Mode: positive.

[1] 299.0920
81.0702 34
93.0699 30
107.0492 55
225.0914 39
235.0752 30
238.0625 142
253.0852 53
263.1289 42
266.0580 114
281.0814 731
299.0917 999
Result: Peaks explained: 281.0814 C17H13O4+, 225.0914 C15H13O2+, 107.0492 C7H7O+, 81.0702 C6H9+. Ion C17H15O5+, likely [M+H]+ of C17H14O5; structure open. (p = 0.75). tR 266 s.

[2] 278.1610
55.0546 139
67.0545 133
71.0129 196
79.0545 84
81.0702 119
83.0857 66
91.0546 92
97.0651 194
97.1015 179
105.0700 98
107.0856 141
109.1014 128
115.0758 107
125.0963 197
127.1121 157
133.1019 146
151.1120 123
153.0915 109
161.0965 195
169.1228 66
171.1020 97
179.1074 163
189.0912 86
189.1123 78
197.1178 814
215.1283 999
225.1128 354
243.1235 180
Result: Peaks explained: 225.1128 C12H17O4+, 215.1283 C11H19O4+, 197.1178 C11H17O3+, 125.0963 C8H13O+. The ion is C12H24NO6+. (p = 0.98). tR 266 s.

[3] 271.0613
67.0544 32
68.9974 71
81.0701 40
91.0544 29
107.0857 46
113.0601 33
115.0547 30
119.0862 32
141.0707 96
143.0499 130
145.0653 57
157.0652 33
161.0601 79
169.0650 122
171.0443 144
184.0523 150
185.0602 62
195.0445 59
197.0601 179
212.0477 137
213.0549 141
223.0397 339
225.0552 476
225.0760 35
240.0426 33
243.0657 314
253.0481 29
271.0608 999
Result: The ion is C15H11O5+. (p = 0.99). tR 267 s.

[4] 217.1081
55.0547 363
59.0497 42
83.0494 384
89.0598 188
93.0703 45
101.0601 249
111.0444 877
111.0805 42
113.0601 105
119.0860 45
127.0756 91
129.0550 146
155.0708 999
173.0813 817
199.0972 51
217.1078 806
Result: Fragment formulas: 173.0813 C8H13O4+, 155.0708 C8H11O3+, 111.0444 C6H7O2+, 101.0601 C5H9O2+, 83.0494 C5H7O+, 55.0547 C4H7+. The ion is C10H17O5+. (p = 0.99). tR 267 s.

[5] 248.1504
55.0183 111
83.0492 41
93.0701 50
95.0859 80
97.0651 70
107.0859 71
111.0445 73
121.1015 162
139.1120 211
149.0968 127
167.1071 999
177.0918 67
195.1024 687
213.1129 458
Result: Fragments: 195.1024 C11H15O3+, 167.1071 C10H15O2+. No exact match. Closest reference: 4-Oxododecanedioic acid, O=C(O)CCCCCCCC(=O)CCC(=O)O ([M+NH4]+ 262.1649), shifted by -14.0157 (-CH2). So [M+NH4]+ of C11H18O5. The formula is firmer than the structure. tR 268 s.

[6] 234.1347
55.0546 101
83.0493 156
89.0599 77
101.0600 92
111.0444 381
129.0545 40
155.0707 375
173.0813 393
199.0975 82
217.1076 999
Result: Fragments: 217.1076 C10H17O5+, 173.0813 C8H13O4+. The ion is C10H20NO5+. (p = 1.00). tR 269 s.

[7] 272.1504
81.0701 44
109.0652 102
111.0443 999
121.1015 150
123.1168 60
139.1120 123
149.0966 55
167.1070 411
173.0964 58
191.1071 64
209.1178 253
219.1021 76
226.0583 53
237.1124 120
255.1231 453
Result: Ion C13H22NO5+, likely [M+NH4]+ of C13H18O5; structure open. (p = 0.97). tR 269 s.

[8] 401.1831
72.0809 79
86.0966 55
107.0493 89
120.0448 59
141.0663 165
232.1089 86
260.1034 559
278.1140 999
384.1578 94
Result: Peaks explained: 278.1140 C13H16N3O4+, 260.1034 C13H14N3O3+, 141.0663 C6H9N2O2+. The ion is C20H25N4O5+. (p = 0.98). tR 269 s.

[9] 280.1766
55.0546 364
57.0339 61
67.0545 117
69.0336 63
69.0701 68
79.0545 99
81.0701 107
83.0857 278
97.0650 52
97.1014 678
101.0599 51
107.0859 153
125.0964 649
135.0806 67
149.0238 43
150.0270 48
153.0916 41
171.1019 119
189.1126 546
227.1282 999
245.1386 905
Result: Assigned ions: 245.1386 C12H21O5+, 227.1282 C12H19O4+, 189.1126 C9H17O4+, 125.0964 C8H13O+, 97.1014 C7H13+, 55.0546 C4H7+. Ion C12H26NO6+, likely [M+NH4]+ of C12H22O6; structure open. (p = 0.98). tR 270 s.

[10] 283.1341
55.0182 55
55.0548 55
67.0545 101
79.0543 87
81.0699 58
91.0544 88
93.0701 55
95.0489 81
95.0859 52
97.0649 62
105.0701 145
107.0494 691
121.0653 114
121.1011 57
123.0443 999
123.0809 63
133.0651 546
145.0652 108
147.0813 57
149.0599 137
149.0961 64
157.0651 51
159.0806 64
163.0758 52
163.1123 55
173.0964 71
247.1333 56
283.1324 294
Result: Assigned ions: 133.0651 C9H9O+, 123.0443 C7H7O2+, 107.0494 C7H7O+. The ion is C18H19O3+. (p = 1.00). tR 271 s.

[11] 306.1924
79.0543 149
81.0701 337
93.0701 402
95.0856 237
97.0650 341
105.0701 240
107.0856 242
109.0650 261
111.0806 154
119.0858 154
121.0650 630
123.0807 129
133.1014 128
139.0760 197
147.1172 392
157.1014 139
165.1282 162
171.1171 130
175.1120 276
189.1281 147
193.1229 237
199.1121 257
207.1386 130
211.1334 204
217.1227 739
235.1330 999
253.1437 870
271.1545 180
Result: Assigned ions: 253.1437 C14H21O4+, 235.1330 C14H19O3+, 217.1227 C14H17O2+. Ion C14H28NO6+, likely [M+NH4]+ of C14H24O6; structure open. (p = 0.97). tR 273 s.
Ranked candidates for C14H24O6 [M+NH4]+: 3,10-dihydroxy-4,9-dimethyldodec-6-enedioic acid, CC(CC=CCC(C)C(O)CC(=O)O)C(O)CC(=O)O (0.29); other (0.71)

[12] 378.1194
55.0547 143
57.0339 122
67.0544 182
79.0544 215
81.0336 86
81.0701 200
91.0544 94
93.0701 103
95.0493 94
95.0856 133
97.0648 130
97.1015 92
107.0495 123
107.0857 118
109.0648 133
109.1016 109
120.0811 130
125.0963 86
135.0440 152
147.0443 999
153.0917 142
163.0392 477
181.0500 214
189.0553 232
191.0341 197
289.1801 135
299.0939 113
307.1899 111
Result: Main product ions: 189.0553 C11H9O3+, 163.0392 C9H7O3+, 147.0443 C9H7O2+. Best ion formula, uncertain: C18H20NO8+. (p = 0.89). tR 273 s.

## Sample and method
Species: Mus musculus
MS platform: Q Exactive
Title: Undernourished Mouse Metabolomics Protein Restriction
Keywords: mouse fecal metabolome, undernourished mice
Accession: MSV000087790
